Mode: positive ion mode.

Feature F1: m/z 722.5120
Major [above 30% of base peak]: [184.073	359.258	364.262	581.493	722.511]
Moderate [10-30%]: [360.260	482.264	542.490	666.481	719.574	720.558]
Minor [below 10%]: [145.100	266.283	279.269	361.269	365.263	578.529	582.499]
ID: The ion is C41H73NO7P+. Class: Glycerophospholipids. Estimated probability 1.00. Retention 11.0 min.
Peaks:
722.511: C41H73NO7P+ (precursor)
581.493: C39H65O3+
578.529: C40H68NO+
482.264: C25H41NO6P+
359.258: C23H35O3+
184.073: C5H15NO4P+
145.100: C11H13+

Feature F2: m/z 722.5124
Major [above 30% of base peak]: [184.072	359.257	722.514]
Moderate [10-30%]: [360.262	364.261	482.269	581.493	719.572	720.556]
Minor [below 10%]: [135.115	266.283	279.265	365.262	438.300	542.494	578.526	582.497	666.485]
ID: The ion is C41H73NO7P+. Estimated probability 1.00. Retention 11.0 min.
Peaks:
722.514: C41H73NO7P+ (precursor)
666.485: C38H69NO6P+ (loss of C3H4O)
581.493: C39H65O3+
542.494: C36H64NO2+
364.261: C18H39NO4P+
359.257: C23H35O3+
266.283: C18H36N+
184.072: C5H15NO4P+

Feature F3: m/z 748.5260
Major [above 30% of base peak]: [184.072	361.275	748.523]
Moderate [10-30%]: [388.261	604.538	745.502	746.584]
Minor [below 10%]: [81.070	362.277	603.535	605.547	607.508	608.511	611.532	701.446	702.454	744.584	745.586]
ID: Ion formula probably C43H75NO7P+. Estimated probability 0.86. Retention 11.0 min.
Peaks:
748.523: C43H75NO7P+ (precursor)
607.508: C41H67O3+
605.547: C39H73O4+
603.535: C39H71O4+
388.261: C20H39NO4P+
184.072: C9H12O4+•
81.070: C6H9+

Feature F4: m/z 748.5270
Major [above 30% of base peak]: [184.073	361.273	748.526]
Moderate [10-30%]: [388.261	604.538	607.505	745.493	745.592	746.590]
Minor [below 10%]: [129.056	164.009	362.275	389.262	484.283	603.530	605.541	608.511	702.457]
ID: The ion is C43H75NO7P+. Estimated probability 1.00. Retention 11.1 min.
Peaks:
748.526: C43H75NO7P+ (precursor)
361.273: C23H37O3+
184.073: C5H15NO4P+

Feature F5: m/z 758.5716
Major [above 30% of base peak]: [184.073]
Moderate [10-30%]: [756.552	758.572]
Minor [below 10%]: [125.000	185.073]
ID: [M+H]+ of PC 34:2, C42H80NO8P (rule-based lipid annotation). Only the total of carbons and double bonds is known. Retention 11.1 min.
Peaks:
758.572: C42H81NO8P+ (precursor)
184.073: C5H15NO4P+
125.000: C2H6O4P+

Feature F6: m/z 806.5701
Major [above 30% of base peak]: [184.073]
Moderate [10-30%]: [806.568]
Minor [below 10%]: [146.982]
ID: Likely formula C46H80NO8P ([M+H]+, ion C46H81NO8P+). Estimated probability 0.93. Retention 11.1 min.
Peaks:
806.568: C46H81NO8P+ (precursor)
184.073: C5H15NO4P+

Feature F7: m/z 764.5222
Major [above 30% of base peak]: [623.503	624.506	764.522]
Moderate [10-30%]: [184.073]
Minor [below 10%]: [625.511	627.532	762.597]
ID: The ion is C43H75NO8P+. Estimated probability 0.99. Retention 11.1 min.
Peaks:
764.522: C43H75NO8P+ (precursor)
627.532: C41H71O4+
623.503: C41H67O4+
184.073: C5H15NO4P+

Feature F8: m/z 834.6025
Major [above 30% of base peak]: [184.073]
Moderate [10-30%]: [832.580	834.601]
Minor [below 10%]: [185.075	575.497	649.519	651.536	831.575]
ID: [M+H]+ of PC 40:6, C48H84NO8P. Estimated probability 0.93. Retention 11.1 min.
Peaks:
834.601: C48H85NO8P+ (precursor)
649.519: C43H69O4+
184.073: C5H15NO4P+

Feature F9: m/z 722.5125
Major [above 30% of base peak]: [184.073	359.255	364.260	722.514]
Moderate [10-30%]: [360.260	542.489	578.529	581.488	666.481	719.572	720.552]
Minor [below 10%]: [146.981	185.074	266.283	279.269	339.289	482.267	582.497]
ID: The ion is C41H73NO7P+. Class: Glycerophospholipids. Estimated probability 0.99. Retention 11.2 min.
Peaks:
722.514: C41H73NO7P+ (precursor)
578.529: C40H68NO+
482.267: C25H41NO6P+
364.260: C18H39NO4P+
339.289: C21H39O3+
279.269: C19H35O+
266.283: C18H36N+
184.073: C5H15NO4P+

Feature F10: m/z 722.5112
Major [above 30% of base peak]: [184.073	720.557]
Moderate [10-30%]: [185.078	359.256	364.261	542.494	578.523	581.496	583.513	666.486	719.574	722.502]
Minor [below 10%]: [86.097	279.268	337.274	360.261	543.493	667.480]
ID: The ion is C41H73NO7P+. Estimated probability 0.99. Retention 11.2 min.
Peaks:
722.502: C41H73NO7P+ (precursor)
666.486: C38H69NO6P+ (loss of C3H4O)
543.493: C40H63+
542.494: C36H64NO2+
364.261: C18H39NO4P+
337.274: C21H37O3+
279.268: C19H35O+
184.073: C5H15NO4P+
86.097: C5H12N+

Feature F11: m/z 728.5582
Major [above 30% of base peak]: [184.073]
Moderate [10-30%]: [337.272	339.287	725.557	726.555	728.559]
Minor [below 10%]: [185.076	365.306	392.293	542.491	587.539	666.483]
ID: The ion is C41H79NO7P+. Estimated probability 0.94. Retention 11.4 min.
Peaks:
728.559: C41H79NO7P+ (precursor)
666.483: C38H69NO6P+ (loss of C3H10O)
587.539: C39H71O3+
542.491: C36H64NO2+
392.293: C27H38NO+
184.073: C5H15NO4P+

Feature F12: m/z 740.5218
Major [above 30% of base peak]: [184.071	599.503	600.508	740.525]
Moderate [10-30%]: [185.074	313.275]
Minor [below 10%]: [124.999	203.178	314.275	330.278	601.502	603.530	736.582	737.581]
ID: The ion is C41H75NO8P+. Estimated probability 1.00. Retention 11.4 min.
Peaks:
740.525: C41H75NO8P+ (precursor)
599.503: C39H67O4+
330.278: C22H36NO+
313.275: C22H35N+•
124.999: C2H6O4P+

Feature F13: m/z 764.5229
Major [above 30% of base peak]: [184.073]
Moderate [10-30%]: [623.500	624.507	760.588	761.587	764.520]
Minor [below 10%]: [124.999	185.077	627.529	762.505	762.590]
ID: The ion is C43H75NO8P+. Class: Glycerophospholipids. Estimated probability 0.99. Retention 11.4 min.
Peaks:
764.520: C43H75NO8P+ (precursor)
184.073: C5H15NO4P+
124.999: C2H6O4P+

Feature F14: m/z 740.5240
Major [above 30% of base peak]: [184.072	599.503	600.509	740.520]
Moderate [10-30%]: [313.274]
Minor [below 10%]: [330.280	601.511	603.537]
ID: The ion is C41H75NO8P+. Estimated probability 1.00. Retention 11.4 min.
Peaks:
740.520: C41H75NO8P+ (precursor)
599.503: C39H67O4+
313.274: C19H37O3+
184.072: C9H12O4+•

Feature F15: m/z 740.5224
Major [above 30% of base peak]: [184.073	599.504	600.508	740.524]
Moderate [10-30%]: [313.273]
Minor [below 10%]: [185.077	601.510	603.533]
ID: The ion is C41H75NO8P+. Estimated probability 1.00. Retention 11.4 min.
Peaks:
740.524: C41H75NO8P+ (precursor)
603.533: C39H71O4+
599.504: C39H67O4+
313.273: C19H37O3+
184.073: C5H15NO4P+

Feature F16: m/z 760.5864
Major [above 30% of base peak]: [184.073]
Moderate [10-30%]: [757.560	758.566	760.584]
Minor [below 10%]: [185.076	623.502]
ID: Likely formula C42H82NO8P ([M+H]+, ion C42H83NO8P+). Class: Glycerophospholipids. Estimated probability 0.94. Retention 11.4 min.
Peaks:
760.584: C42H83NO8P+ (precursor)
623.502: C41H67O4+
184.073: C5H15NO4P+

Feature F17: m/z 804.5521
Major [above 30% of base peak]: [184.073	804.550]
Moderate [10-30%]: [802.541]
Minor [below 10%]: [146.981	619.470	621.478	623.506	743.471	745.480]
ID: [M+H]+ of PC 38:7, C46H78NO8P. Estimated probability 0.92. Retention 11.7 min.
Peaks:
804.550: C46H79NO8P+ (precursor)
745.480: C43H70O8P+ (loss of C3H9N)
184.073: C5H15NO4P+

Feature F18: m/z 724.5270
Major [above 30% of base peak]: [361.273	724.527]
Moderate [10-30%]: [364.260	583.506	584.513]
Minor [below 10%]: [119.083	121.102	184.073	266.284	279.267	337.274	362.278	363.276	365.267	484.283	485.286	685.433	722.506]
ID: The ion is C41H75NO7P+. Estimated probability 0.99. Retention 11.9 min.
Peaks:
724.527: C41H75NO7P+ (precursor)
583.506: C39H67O3+
365.267: C22H37O4+
364.260: C18H39NO4P+
361.273: C23H37O3+
337.274: C21H37O3+
279.267: C19H35O+
266.284: C18H36N+
184.073: C5H15NO4P+

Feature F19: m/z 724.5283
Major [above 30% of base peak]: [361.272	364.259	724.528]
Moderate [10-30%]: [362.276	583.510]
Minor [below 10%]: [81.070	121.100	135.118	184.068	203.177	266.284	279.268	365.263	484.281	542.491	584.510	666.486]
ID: The ion is C41H75NO7P+. Estimated probability 1.00. Retention 12.0 min.
Peaks:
724.528: C41H75NO7P+ (precursor)
666.486: C38H69NO6P+ (loss of C3H6O)
542.491: C36H64NO2+
484.281: C25H43NO6P+
364.259: C18H39NO4P+
361.272: C23H37O3+
279.268: C19H35O+
266.284: C18H36N+
121.100: C9H13+
81.070: C6H9+

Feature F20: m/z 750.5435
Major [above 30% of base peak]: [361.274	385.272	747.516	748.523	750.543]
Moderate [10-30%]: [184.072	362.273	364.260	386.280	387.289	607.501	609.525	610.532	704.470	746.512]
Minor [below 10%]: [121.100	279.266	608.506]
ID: The ion is C43H77NO7P+. Estimated probability 0.98. Retention 12.1 min.
Peaks:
750.543: C43H77NO7P+ (precursor)
610.532: C37H73NO3P+
609.525: C41H69O3+
387.289: C25H39O3+
386.280: C21H41NO3P+
364.260: C18H39NO4P+
361.274: C23H37O3+
184.072: C5H15NO4P+

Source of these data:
Mass spectrometer: maXis
Preparation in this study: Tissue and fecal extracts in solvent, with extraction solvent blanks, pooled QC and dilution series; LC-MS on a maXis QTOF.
This injection: run type: pooled QC
Study: CalTech murine model autism study
MassIVE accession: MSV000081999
